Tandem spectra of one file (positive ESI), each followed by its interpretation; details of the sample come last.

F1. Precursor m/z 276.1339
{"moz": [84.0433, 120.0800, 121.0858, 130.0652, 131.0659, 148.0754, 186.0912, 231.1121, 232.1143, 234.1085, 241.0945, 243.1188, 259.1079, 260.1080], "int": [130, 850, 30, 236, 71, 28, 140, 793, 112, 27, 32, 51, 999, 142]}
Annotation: The ion is C14H18N3O3+. Likely class: Carboxylic acids and derivatives. Estimated probability 1.00. Retention time: 100 s.
Annotated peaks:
- 84.0433: C4H6NO+
- 120.0800: C8H10N+
- 130.0652: C9H8N+
- 186.0912: C12H12NO+ (loss of C2H6N2O2)
- 231.1121: C13H15N2O2+ (loss of CH3NO)
- 259.1079: C14H15N2O3+ (loss of NH3)

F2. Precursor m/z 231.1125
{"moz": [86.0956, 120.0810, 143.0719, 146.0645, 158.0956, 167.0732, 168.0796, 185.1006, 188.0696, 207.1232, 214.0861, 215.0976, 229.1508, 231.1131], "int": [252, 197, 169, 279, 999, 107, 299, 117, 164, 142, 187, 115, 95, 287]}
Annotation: The ion is C13H15N2O2+. Estimated probability 0.99. Retention time: 101 s.
Ranked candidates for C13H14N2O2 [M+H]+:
- Tetrahydroharman-3-carboxylic acid, CC1NC(C(=O)O)Cc2c1[nH]c1ccccc21 0.18
- not listed 0.82
Annotated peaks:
- 120.0810: C8H10N+
- 158.0956: C11H12N+ (loss of C2H3NO2)
- 168.0796: C12H10N+ (loss of CH5NO2)
- 188.0696: C11H10NO2+ (loss of C2H5N)
- 214.0861: C13H12NO2+ (loss of NH3)
- 231.1131: C13H15N2O2+ (precursor)

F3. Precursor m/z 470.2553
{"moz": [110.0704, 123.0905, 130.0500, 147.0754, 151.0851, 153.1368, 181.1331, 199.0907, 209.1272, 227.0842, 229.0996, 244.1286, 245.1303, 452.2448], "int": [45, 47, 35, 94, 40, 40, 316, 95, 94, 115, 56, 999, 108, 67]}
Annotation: Unassigned. Retention time: 112 s.

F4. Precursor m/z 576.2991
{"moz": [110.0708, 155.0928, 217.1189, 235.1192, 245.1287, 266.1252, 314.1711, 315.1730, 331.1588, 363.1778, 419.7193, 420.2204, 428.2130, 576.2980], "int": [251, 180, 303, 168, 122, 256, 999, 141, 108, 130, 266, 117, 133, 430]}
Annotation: Unassigned. Retention time: 115 s.

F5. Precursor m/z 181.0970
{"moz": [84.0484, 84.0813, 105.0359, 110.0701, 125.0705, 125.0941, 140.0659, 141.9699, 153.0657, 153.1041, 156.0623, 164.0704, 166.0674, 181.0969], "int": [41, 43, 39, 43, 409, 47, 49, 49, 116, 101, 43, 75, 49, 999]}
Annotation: The ion is C9H13N2O2+. Possibly formed in the source. Estimated probability 0.90. Retention time: 115 s.
Annotated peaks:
- 84.0813: C5H10N+ (loss of C4H3NO2)
- 125.0705: C6H9N2O+ (loss of C3H4O)
- 125.0941: C8H13O+ (loss of CN2O)
- 153.0657: C7H9N2O2+ (loss of C2H4)
- 164.0704: C9H10NO2+ (loss of NH3)
- 181.0969: C9H13N2O2+ (precursor)

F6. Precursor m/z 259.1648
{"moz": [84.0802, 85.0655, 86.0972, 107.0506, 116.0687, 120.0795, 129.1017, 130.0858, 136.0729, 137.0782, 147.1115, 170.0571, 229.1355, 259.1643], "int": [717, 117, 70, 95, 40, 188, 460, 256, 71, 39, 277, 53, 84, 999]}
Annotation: Likely formula C12H22N2O4 ([M+H]+, ion C12H23N2O4+). Likely class: Carboxylic acids and derivatives. Estimated probability 0.93. Retention time: 116 s.
Annotated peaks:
- 84.0802: C5H10N+
- 85.0655: C5H9O+
- 86.0972: C5H12N+
- 116.0687: C5H10NO2+
- 120.0795: C8H10N+
- 129.1017: C6H13N2O+
- 130.0858: C6H12NO2+
- 147.1115: C6H15N2O2+
- 259.1643: C12H23N2O4+ (precursor)

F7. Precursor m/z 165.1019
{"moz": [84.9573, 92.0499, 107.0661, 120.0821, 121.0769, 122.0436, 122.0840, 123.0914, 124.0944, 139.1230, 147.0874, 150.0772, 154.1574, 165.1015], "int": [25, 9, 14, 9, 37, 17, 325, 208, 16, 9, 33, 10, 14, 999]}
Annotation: Likely formula C9H12N2O ([M+H]+, ion C9H13N2O+). Likely class: Diazines. Estimated probability 0.99. Retention time: 122 s.
Annotated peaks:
- 121.0769: C7H9N2+ (loss of C2H4O)
- 123.0914: C7H11N2+ (loss of C2H2O)
- 165.1015: C9H13N2O+ (precursor)

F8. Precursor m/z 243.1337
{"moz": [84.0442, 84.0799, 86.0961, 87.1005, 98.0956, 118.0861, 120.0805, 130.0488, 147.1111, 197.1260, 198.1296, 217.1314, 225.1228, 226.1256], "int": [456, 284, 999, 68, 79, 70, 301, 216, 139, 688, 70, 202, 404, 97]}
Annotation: Likely formula C11H18N2O4 ([M+H]+, ion C11H19N2O4+). Likely class: Carboxylic acids and derivatives. Estimated probability 0.95. Retention time: 126 s.
Ranked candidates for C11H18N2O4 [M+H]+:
- CC(C)CC1NC(=O)C(CCC(=O)O)NC1=O 0.38
- Pyroglutamylleucine, CC(C)CC(NC(=O)C1CCC(=O)N1)C(=O)O 0.06
- 3-(5-butan-2-yl-3,6-dioxopiperazin-2-yl)propanoic acid, CCC(C)C1NC(=O)C(CCC(=O)O)NC1=O 0.06
- not listed 0.50
Annotated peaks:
- 84.0442: C4H6NO+
- 84.0799: C5H10N+
- 86.0961: C5H12N+
- 98.0956: C6H12N+
- 118.0861: C5H12NO2+
- 120.0805: C8H10N+
- 130.0488: C5H8NO3+
- 147.1111: C6H15N2O2+ (loss of C5H4O2)
- 197.1260: C10H17N2O2+ (loss of CH2O2)
- 225.1228: C11H17N2O3+ (loss of H2O)

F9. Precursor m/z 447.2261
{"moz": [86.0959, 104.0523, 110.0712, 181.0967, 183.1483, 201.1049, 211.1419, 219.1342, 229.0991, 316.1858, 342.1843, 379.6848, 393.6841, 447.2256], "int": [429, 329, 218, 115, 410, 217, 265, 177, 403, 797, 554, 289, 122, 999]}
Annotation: Likely formula C19H34N4O6S ([M+H]+, ion C19H35N4O6S+). Estimated probability 0.99. Retention time: 127 s.
Ranked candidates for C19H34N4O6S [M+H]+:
- CSCCC(N)C(=O)N1CCCC1C(=O)NC(CC(C)C)C(=O)NC(CO)C(=O)O (in silico) 0.08
- CCC(C)C(NC(=O)C1CCCN1C(=O)C(N)CCSC)C(=O)NC(CO)C(=O)O (in silico) 0.07
- not listed 0.85
Annotated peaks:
- 86.0959: C5H12N+
- 104.0523: C4H10NS+
- 110.0712: C5H8N3+
- 181.0967: C9H13N2O2+
- 183.1483: C10H19N2O+
- 201.1049: C9H17N2OS+
- 211.1419: C11H19N2O2+
- 219.1342: C9H19N2O4+
- 342.1843: C16H28N3O3S+
- 447.2256: C19H35N4O6S+ (precursor)

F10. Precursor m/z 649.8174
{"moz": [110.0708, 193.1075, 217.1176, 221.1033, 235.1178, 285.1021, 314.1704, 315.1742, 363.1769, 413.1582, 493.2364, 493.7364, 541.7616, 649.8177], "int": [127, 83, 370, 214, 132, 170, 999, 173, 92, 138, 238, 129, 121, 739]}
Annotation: Unassigned. Retention time: 133 s.

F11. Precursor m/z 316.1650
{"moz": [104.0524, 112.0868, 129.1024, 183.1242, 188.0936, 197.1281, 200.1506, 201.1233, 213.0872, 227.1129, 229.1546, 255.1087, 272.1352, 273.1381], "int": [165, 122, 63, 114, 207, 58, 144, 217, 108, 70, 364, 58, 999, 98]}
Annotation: No confident match or formula. Retention time: 138 s.

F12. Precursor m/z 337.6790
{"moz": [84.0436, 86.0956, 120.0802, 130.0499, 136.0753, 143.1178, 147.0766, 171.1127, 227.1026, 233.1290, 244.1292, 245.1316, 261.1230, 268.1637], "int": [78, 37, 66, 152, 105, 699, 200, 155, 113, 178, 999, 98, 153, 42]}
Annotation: Unknown. Retention time: 140 s.

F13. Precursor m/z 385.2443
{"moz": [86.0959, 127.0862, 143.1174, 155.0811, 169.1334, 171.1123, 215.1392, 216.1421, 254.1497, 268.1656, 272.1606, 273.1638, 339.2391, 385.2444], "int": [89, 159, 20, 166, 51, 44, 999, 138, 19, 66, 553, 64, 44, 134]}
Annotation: Likely formula C18H32N4O5 ([M+H]+, ion C18H33N4O5+). Likely class: Polypeptides. Estimated probability 0.99. Retention time: 140 s.
Ranked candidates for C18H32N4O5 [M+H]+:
- CCC(C)C(N)C(=O)NCC(=O)N1CCCC1C(=O)NC(C(=O)O)C(C)C (in silico) 0.11
- CC(C)CC(N)C(=O)NCC(=O)N1CCCC1C(=O)NC(C(=O)O)C(C)C (in silico) 0.11
- not listed 0.78
Annotated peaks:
- 86.0959: C5H12N+
- 127.0862: C6H11N2O+
- 155.0811: C7H11N2O2+
- 169.1334: C9H17N2O+
- 171.1123: C8H15N2O2+
- 215.1392: C10H19N2O3+
- 268.1656: C13H22N3O3+
- 272.1606: C12H22N3O4+
- 339.2391: C17H31N4O3+ (loss of CH2O2)
- 385.2444: C18H33N4O5+ (precursor)

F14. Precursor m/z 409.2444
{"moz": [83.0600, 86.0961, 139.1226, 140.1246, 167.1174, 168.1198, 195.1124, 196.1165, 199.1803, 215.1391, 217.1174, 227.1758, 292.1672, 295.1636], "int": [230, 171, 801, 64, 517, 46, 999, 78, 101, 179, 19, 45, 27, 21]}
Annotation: Likely formula C20H32N4O5 ([M+H]+, ion C20H33N4O5+). Likely class: Carboxylic acids and derivatives. Estimated probability 0.98. Retention time: 144 s.
Ranked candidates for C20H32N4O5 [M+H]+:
- CC(C)C(NC(=O)C1CCCN1C(=O)C1CCCN1C(=O)C1CCCN1)C(=O)O (in silico) 0.07
- CC(C)C(NC(=O)C1CCCN1C(=O)C1CCCN1)C(=O)N1CCCC1C(=O)O (in silico) 0.05
- not listed 0.88
Annotated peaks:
- 83.0600: C4H7N2+
- 86.0961: C5H12N+
- 139.1226: C8H15N2+
- 167.1174: C9H15N2O+
- 195.1124: C10H15N2O2+
- 199.1803: C11H23N2O+
- 215.1391: C10H19N2O3+
- 227.1758: C12H23N2O2+

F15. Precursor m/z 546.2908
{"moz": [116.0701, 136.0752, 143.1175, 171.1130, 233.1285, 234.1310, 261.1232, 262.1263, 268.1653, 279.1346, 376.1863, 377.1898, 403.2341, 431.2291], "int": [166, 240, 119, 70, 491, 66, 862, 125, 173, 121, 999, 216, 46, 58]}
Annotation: Likely formula C27H39N5O7 ([M+H]+, ion C27H40N5O7+). Likely class: Polypeptides. Estimated probability 1.00. Retention time: 144 s.
Ranked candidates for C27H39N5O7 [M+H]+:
- CC(N)C(=O)NC(C(=O)N1CCCC1C(=O)NC(Cc1ccc(O)cc1)C(=O)N1CCCC1C(=O)O)C(C)C 0.09
- CCC(C)C(NC(=O)CN)C(=O)N1CCCC1C(=O)NC(Cc1ccc(O)cc1)C(=O)N1CCCC1C(=O)O (in silico) 0.03
- not listed 0.88
Annotated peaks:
- 116.0701: C5H10NO2+
- 136.0752: C8H10NO+
- 143.1175: C7H15N2O+
- 171.1130: C8H15N2O2+
- 233.1285: C13H17N2O2+
- 261.1232: C14H17N2O3+
- 268.1653: C13H22N3O3+
- 431.2291: C22H31N4O5+

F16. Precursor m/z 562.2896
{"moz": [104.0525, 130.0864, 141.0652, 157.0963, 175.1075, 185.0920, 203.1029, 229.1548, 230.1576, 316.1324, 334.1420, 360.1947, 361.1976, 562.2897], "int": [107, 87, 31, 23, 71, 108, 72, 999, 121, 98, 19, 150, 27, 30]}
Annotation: Likely formula C24H43N5O8S ([M+H]+, ion C24H44N5O8S+). Estimated probability 0.91. Retention time: 149 s.
Annotated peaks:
- 104.0525: C4H10NS+
- 130.0864: C6H12NO2+
- 175.1075: C7H15N2O3+
- 185.0920: C8H13N2O3+
- 203.1029: C8H15N2O4+
- 229.1548: C11H21N2O3+
- 316.1324: C13H22N3O4S+
- 562.2897: C24H44N5O8S+ (precursor)

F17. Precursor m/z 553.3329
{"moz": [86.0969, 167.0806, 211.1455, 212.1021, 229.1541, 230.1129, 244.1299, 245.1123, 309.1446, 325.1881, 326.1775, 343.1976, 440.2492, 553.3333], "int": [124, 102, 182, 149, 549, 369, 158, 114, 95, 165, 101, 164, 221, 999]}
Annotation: Likely formula C26H44N6O7 ([M+H]+, ion C26H45N6O7+). Estimated probability 0.94. Retention time: 151 s.
Annotated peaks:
- 86.0969: C5H12N+
- 167.0806: C8H11N2O2+
- 212.1021: C9H14N3O3+
- 229.1541: C11H21N2O3+
- 230.1129: C9H16N3O4+
- 244.1299: C10H18N3O4+
- 309.1446: C15H21N2O5+
- 325.1881: C15H25N4O4+
- 553.3333: C26H45N6O7+ (precursor)

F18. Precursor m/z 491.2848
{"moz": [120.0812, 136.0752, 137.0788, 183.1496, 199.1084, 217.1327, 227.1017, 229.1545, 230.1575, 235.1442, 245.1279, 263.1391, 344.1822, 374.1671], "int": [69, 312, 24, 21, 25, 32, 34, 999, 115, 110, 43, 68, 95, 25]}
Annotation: Likely formula C25H38N4O6 ([M+H]+, ion C25H39N4O6+). Estimated probability 0.97. Retention time: 152 s.
Ranked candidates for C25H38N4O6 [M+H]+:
- tyrosyl-l-valyl-l-prolyl-l-leucine, CC(C)CC(NC(=O)C1CCCN1C(=O)C(NC(=O)C(N)Cc1ccc(O)cc1)C(C)C)C(=O)O 0.46
- CCC(C)C(NC(=O)C1CCCN1C(=O)C(NC(=O)C(N)Cc1ccc(O)cc1)C(C)C)C(=O)O (in silico) 0.09
- not listed 0.45
Annotated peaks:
- 120.0812: C8H10N+
- 136.0752: C8H10NO+
- 229.1545: C11H21N2O3+
- 235.1442: C13H19N2O2+
- 245.1279: C14H17N2O2+
- 263.1391: C14H19N2O3+

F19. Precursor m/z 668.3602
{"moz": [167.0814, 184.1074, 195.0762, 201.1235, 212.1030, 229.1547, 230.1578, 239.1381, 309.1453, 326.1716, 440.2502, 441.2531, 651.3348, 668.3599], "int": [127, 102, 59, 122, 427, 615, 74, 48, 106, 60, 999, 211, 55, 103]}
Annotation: Likely formula C30H49N7O10 ([M+H]+, ion C30H50N7O10+). Estimated probability 0.98. Retention time: 152 s.
Annotated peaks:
- 167.0814: C8H11N2O2+
- 184.1074: C8H14N3O2+
- 195.0762: C9H11N2O3+
- 201.1235: C9H17N2O3+
- 212.1030: C9H14N3O3+
- 229.1547: C11H21N2O3+
- 239.1381: C12H19N2O3+
- 651.3348: C30H47N6O10+ (loss of NH3)
- 668.3599: C30H50N7O10+ (precursor)

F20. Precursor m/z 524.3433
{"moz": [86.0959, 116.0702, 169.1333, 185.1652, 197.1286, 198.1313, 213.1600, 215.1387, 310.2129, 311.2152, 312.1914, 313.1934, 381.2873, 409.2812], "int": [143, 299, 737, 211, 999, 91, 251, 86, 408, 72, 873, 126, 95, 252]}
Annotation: Likely formula C26H45N5O6 ([M+H]+, ion C26H46N5O6+). Likely class: Polypeptides. Estimated probability 0.98. Retention time: 154 s.
Ranked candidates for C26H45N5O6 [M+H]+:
- CC(C)CC(NC(=O)C(N)C(C)C)C(=O)N1CCCC1C(=O)NC(C(=O)N1CCCC1C(=O)O)C(C)C 0.45
- CCC(C)C(NC(=O)C(N)C(C)C)C(=O)N1CCCC1C(=O)NC(C(=O)N1CCCC1C(=O)O)C(C)C (in silico) 0.05
- not listed 0.50
Annotated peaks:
- 86.0959: C5H12N+
- 116.0702: C5H10NO2+
- 169.1333: C9H17N2O+
- 185.1652: C10H21N2O+
- 197.1286: C10H17N2O2+
- 213.1600: C11H21N2O2+
- 215.1387: C10H19N2O3+
- 310.2129: C16H28N3O3+
- 312.1914: C15H26N3O4+
- 409.2812: C21H37N4O4+

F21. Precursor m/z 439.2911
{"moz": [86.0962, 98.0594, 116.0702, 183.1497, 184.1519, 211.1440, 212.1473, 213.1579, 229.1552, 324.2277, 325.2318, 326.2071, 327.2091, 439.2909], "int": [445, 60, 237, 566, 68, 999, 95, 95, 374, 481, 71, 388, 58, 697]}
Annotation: Likely formula C22H38N4O5 ([M+H]+, ion C22H39N4O5+). Likely class: Polypeptides. Estimated probability 0.97. Retention time: 157 s.
Ranked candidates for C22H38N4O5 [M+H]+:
- CC(C)CC(N)C(=O)N1CCCC1C(=O)NC(CC(C)C)C(=O)N1CCCC1C(=O)O (in silico) 0.07
- CCC(C)C(N)C(=O)N1CCCC1C(=O)NC(CC(C)C)C(=O)N1CCCC1C(=O)O (in silico) 0.04
- CCC(C)C(NC(=O)C1CCCN1C(=O)C(N)CC(C)C)C(=O)N1CCCC1C(=O)O (in silico) 0.03
- not listed 0.86
Annotated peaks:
- 86.0962: C5H12N+
- 98.0594: C5H8NO+
- 116.0702: C5H10NO2+
- 183.1497: C10H19N2O+
- 211.1440: C11H19N2O2+
- 213.1579: C11H21N2O2+
- 229.1552: C11H21N2O3+
- 324.2277: C17H30N3O3+
- 326.2071: C16H28N3O4+
- 439.2909: C22H39N4O5+ (precursor)

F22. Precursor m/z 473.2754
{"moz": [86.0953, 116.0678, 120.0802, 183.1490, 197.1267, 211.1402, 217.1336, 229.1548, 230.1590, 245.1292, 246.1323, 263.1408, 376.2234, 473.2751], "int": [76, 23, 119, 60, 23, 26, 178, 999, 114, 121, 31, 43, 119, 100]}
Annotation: Likely formula C25H36N4O5 ([M+H]+, ion C25H37N4O5+). Likely class: Polypeptides. Estimated probability 0.99. Retention time: 159 s.
Ranked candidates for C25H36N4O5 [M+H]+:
- CCC(C)C(NC(=O)C1CCCN1C(=O)C(Cc1ccccc1)NC(=O)C1CCCN1)C(=O)O (in silico) 0.19
- CC(C)CC(NC(=O)C1CCCN1C(=O)C(Cc1ccccc1)NC(=O)C1CCCN1)C(=O)O (in silico) 0.03
- not listed 0.78
Annotated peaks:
- 86.0953: C5H12N+
- 120.0802: C8H10N+
- 183.1490: C10H19N2O+
- 217.1336: C13H17N2O+
- 229.1548: C11H21N2O3+
- 376.2234: C20H30N3O4+ (loss of C5H7NO)
- 473.2751: C25H37N4O5+ (precursor)

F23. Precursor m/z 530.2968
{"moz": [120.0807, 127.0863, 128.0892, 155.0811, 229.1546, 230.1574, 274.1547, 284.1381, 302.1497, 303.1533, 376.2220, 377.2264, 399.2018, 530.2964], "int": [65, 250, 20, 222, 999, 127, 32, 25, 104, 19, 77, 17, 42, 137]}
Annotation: Likely formula C27H39N5O6 ([M+H]+, ion C27H40N5O6+). Likely class: Polypeptides. Estimated probability 0.99. Retention time: 161 s.
Ranked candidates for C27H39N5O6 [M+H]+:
- CCC(C)C(NC(=O)C1CCCN1C(=O)C(Cc1ccccc1)NC(=O)C1CCCN1C(=O)CN)C(=O)O 0.49
- CC(C)CC(NC(=O)C1CCCN1C(=O)C(Cc1ccccc1)NC(=O)C1CCCN1C(=O)CN)C(=O)O 0.21
- not listed 0.30
Annotated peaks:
- 120.0807: C8H10N+
- 127.0863: C6H11N2O+
- 155.0811: C7H11N2O2+
- 229.1546: C11H21N2O3+
- 302.1497: C16H20N3O3+
- 530.2964: C27H40N5O6+ (precursor)

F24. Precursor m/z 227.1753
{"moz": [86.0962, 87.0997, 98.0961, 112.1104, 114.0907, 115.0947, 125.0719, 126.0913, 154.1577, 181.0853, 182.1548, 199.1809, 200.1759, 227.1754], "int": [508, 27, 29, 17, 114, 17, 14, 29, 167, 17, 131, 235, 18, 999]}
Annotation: Likely formula C12H22N2O2 ([M+H]+, ion C12H23N2O2+). Likely class: Carboxylic acids and derivatives. Estimated probability 0.97. Retention time: 169 s.
Ranked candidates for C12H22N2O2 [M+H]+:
- Cyclo(L-leucyl-leucyl), CC(C)CC1NC(=O)C(CC(C)C)NC1=O 0.51
- Cyclo-(Leu-Ile), CCC(C)C1N=C(O)C(CC(C)C)N=C1O 0.04
- not listed 0.45
Annotated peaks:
- 86.0962: C5H12N+
- 98.0961: C6H12N+
- 114.0907: C6H12NO+
- 126.0913: C7H12NO+
- 154.1577: C10H20N+ (loss of C2H3NO2)
- 182.1548: C11H20NO+ (loss of CH3NO)
- 199.1809: C11H23N2O+ (loss of CO)
- 227.1754: C12H23N2O2+ (precursor)

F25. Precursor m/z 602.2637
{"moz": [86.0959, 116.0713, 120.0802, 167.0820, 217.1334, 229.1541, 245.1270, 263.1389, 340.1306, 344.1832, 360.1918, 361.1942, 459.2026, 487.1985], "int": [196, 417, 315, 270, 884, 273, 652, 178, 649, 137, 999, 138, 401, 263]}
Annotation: Likely formula C29H39N5O7S ([M+H]+, ion C29H40N5O7S+). Likely class: Polypeptides. Estimated probability 0.98. Retention time: 171 s.
Ranked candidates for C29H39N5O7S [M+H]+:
- CSCCC(NC(=O)C1CCC(=O)N1)C(=O)N1CCCC1C(=O)NC(Cc1ccccc1)C(=O)N1CCCC1C(=O)O (in silico) 0.21
- not listed 0.79
Annotated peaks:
- 86.0959: C5H12N+
- 116.0713: C5H10NO2+
- 120.0802: C8H10N+
- 167.0820: C8H11N2O2+
- 217.1334: C13H17N2O+
- 229.1541: C11H21N2O3+
- 245.1270: C14H17N2O2+

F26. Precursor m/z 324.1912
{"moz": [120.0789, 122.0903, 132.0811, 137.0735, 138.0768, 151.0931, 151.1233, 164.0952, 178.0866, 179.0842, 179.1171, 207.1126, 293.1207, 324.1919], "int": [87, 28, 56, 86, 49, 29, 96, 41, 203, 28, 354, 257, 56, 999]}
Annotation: The ion is C16H26N3O4+. Estimated probability 0.95. Retention time: 181 s.
Annotated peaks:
- 120.0789: C8H10N+
- 132.0811: C9H10N+
- 138.0768: C4H12NO4+
- 151.1233: C9H15N2+
- 178.0866: C10H12NO2+
- 179.0842: C14H11+
- 179.1171: C10H15N2O+
- 207.1126: C11H15N2O2+
- 324.1919: C16H26N3O4+ (precursor)

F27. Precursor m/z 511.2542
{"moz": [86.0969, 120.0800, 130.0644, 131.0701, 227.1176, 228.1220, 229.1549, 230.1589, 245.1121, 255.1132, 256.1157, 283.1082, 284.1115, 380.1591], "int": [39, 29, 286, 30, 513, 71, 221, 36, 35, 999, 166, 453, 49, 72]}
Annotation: Likely formula C27H34N4O6 ([M+H]+, ion C27H35N4O6+). Estimated probability 0.94. Retention time: 182 s.
Annotated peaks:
- 130.0644: C9H8N+
- 227.1176: C14H15N2O+
- 229.1549: C11H21N2O3+
- 255.1132: C15H15N2O2+
- 283.1082: C16H15N2O3+
- 380.1591: C21H22N3O4+

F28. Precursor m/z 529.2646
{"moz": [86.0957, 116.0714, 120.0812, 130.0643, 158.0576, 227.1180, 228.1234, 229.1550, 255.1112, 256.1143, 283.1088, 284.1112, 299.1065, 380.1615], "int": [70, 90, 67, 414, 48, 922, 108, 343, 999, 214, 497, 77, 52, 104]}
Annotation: The ion is C27H37N4O7+. Another ion of the same compound would help confirm this. Estimated probability 0.93. Retention time: 182 s.
Annotated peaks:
- 86.0957: C5H12N+
- 116.0714: C5H10NO2+
- 120.0812: C8H10N+
- 130.0643: C9H8N+
- 227.1180: C14H15N2O+
- 229.1550: C11H21N2O3+
- 255.1112: C15H15N2O2+

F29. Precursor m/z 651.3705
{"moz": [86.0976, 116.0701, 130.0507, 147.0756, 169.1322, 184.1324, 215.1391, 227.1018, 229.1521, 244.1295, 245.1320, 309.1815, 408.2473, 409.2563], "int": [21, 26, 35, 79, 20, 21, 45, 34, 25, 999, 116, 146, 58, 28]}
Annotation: Likely formula C31H50N6O9 ([M+H]+, ion C31H51N6O9+). Estimated probability 0.92. Retention time: 183 s.
Annotated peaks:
- 147.0756: C5H11N2O3+
- 215.1391: C10H19N2O3+
- 244.1295: C10H18N3O4+

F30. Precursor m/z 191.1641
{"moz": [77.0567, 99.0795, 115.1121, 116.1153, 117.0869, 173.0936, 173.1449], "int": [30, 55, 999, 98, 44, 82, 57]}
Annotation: Likely formula C10H22O3 ([M+H]+, ion C10H23O3+). Likely class: Organooxygen compounds. Estimated probability 0.97. Retention time: 186 s.
Ranked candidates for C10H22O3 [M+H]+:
- 1-(1-butoxypropan-2-yloxy)propan-2-ol, CCCCOCC(C)OCC(C)O 0.30
- not listed 0.70
Annotated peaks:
- 99.0795: C6H11O+ (loss of C4H12O2)
- 115.1121: C7H15O+ (loss of C3H8O2)

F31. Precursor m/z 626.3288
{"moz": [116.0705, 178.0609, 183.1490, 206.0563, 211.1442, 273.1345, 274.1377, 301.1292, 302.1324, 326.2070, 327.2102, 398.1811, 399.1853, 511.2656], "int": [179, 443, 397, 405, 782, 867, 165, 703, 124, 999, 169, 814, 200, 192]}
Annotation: Likely formula C31H43N7O7 ([M+H]+, ion C31H44N7O7+). Likely class: Carboxylic acids and derivatives. Estimated probability 0.96. Retention time: 189 s.
Annotated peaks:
- 116.0705: C5H10NO2+
- 178.0609: C8H8N3O2+
- 183.1490: C10H19N2O+
- 206.0563: C9H8N3O3+
- 211.1442: C11H19N2O2+

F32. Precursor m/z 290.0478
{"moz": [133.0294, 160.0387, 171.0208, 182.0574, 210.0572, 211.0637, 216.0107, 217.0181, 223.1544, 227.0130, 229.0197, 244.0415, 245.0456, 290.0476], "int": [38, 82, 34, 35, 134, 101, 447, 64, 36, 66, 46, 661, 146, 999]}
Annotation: Likely formula C14H11NO4S ([M+H]+, ion C14H12NO4S+). Estimated probability 0.95. Retention time: 190 s.
Ranked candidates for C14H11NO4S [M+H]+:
- O=C1C2=C(SCCC(C(=O)O)N2)C(=O)c2ccccc21 (in silico) 0.20
- not listed 0.80
Annotated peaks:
- 133.0294: C8H5O2+
- 160.0387: C9H6NO2+
- 216.0107: C11H6NO2S+ (loss of C3H6O2)
- 244.0415: C13H10NO2S+ (loss of CH2O2)
- 290.0476: C14H12NO4S+ (precursor)

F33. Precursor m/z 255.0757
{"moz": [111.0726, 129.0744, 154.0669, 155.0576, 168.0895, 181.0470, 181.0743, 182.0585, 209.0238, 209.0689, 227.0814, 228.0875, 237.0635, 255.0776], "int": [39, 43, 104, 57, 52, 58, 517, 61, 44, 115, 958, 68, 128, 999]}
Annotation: Likely formula C14H10N2O3 ([M+H]+, ion C14H11N2O3+). Estimated probability 0.94. Retention time: 191 s.
Ranked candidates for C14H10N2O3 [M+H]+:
- 9H-Pyrido(3,4-b)indole-3-carboxylic acid, 1-acetyl-, CC(=O)c1nc(C(=O)O)cc2c1[nH]c1ccccc12 0.15
- O=C(O)c1cc2c([nH]c3ccccc32)c(C=CO)n1 (in silico) 0.10
- not listed 0.75
Annotated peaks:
- 181.0743: C12H9N2+ (loss of C2H2O3)
- 182.0585: C12H8NO+ (loss of C2H3NO2)
- 209.0689: C13H9N2O+ (loss of CH2O2)
- 227.0814: C13H11N2O2+ (loss of CO)
- 237.0635: C14H9N2O2+ (loss of H2O)
- 255.0776: C14H11N2O3+ (precursor)

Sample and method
Source given for the study: Escherichia coli
Mass spectrometer: maXis 4G
Study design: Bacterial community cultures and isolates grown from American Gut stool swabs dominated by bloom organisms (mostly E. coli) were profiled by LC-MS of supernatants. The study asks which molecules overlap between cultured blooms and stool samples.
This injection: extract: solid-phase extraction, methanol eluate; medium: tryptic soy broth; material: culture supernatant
Project: AMG Bloom Attack
